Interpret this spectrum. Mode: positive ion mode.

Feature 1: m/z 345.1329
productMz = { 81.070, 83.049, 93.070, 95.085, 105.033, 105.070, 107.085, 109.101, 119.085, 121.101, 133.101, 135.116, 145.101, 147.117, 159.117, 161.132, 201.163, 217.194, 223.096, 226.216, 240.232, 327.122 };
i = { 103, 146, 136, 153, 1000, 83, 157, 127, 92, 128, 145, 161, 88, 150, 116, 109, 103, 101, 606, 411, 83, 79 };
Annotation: Likely formula C19H20O6 ([M+H]+, ion C19H21O6+). Class: Benzene and substituted derivatives. Observed at 269 s.
Assigned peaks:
- 327.122 = C19H19O5+ loss of H2O
- 223.096 = C12H15O4+
- 161.132 = C12H17+
- 159.117 = C12H15+
- 147.117 = C11H15+
- 145.101 = C11H13+
- 135.116 = C10H15+
- 133.101 = C10H13+
- 121.101 = C9H13+
- 119.085 = C9H11+
- 109.101 = C8H13+
- 107.085 = C8H11+
- 105.070 = C8H9+
- 105.033 = C7H5O+
- 95.085 = C7H11+
- 93.070 = C7H9+
- 83.049 = C5H7O+
- 81.070 = C6H9+
Ranked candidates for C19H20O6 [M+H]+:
- 29% O=C(OCC(CO)(CO)COC(=O)c1ccccc1)c1ccccc1
- 71% none of these

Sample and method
Organism listed for the study: Homo sapiens
Mass spectrometer: Q Exactive
Preparation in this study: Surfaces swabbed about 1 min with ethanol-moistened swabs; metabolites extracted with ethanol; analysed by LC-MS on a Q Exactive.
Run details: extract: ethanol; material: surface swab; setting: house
Title: Homechem LCMS data
